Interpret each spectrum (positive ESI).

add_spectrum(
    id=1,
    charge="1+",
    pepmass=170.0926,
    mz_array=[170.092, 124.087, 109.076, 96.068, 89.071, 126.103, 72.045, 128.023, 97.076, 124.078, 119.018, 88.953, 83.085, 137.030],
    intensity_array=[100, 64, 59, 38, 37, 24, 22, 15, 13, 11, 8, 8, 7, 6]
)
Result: Tentative: 3-methylhistidine (C7H11N3O2, [M+H]+), c1ncc(CC(N)C(=O)O)n1C, or a close isomer. Could also be 1-Methyl-L-histidine (Cn1cnc(CC(N)C(=O)O)c1). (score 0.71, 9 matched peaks). Observed at 0.4 min.

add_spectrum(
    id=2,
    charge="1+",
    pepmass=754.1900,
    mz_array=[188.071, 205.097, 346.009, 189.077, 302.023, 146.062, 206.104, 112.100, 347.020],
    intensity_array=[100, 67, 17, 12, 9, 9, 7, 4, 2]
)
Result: Unknown. Observed at 0.7 min.

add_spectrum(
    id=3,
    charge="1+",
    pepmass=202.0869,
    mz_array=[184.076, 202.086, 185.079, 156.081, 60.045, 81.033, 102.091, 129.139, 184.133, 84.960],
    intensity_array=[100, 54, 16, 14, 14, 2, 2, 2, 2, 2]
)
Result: Peaks explained: 184.076 C12H10NO+, 156.081 C11H10N+. Level 4: C12H12NO2+. Observed at 0.8 min.

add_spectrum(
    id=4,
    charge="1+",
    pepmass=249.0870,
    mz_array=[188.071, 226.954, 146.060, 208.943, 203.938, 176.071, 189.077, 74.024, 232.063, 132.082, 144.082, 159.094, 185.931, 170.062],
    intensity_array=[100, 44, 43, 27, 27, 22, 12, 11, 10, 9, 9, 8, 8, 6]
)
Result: Main product ions: 188.071 C11H10NO2+, 176.071 C10H10NO2+, 146.060 C9H8NO+, 74.024 C2H4NO2+. C12H13N2O4+; most likely C12H12N2O4 as [M+H]+. No structure assigned. (p = 0.98). Observed at 0.9 min.
Possible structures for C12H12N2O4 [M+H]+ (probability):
0.38 2-(carboxyamino)-3-(1H-indol-3-yl)propanoic acid, O=C(O)NC(Cc1c[nH]c2ccccc12)C(=O)O
0.35 3-(2-amino-2-carboxyethyl)indole-1-carboxylic acid, NC(Cc1cn(C(=O)O)c2ccccc12)C(=O)O
0.27 none of these

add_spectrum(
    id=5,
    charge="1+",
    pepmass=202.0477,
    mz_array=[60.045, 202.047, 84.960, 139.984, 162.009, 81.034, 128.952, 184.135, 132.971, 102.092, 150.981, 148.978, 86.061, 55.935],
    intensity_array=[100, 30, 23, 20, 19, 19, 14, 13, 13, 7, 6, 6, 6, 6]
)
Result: C9H9NNaO3+; most likely C9H9NO3 as [M+Na]+. No structure assigned. This ion alone may not settle the call. (p = 0.91). Observed at 1.3 min.

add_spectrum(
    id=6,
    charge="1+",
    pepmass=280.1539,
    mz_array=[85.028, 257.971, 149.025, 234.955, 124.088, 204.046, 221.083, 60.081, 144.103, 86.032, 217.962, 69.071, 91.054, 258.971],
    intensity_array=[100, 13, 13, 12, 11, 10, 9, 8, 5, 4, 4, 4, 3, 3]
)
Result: Ion formula C15H22NO4+; adduct and structure open. (p = 1.00). Observed at 1.6 min.

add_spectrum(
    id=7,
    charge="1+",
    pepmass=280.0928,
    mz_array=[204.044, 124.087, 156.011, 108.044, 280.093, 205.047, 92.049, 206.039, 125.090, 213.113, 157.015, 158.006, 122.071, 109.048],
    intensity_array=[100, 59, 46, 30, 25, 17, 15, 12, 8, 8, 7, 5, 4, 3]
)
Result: Unassigned. Observed at 1.9 min.

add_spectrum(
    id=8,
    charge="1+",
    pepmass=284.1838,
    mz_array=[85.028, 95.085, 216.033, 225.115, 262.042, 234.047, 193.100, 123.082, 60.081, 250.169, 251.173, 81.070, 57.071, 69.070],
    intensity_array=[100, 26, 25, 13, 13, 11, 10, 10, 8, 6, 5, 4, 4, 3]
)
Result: Main product ions: 95.085 C7H11+, 85.028 C4H5O2+, 60.081 C3H10N+. Ion formula C15H26NO4+; adduct and structure open. Class: Fatty Acyls. (p = 0.99). Observed at 2.3 min.

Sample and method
Source: Homo sapiens
Acquired on: Q Exactive
Preparation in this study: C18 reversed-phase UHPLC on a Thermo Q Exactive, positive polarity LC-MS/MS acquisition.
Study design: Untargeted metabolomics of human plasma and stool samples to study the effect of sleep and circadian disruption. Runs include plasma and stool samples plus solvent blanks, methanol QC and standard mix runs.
Material: blood plasma
Method: C18 RP-UHPLC, positive mode, Q Exactive
Data set: ONR HumanStudy
Tags: Sleep
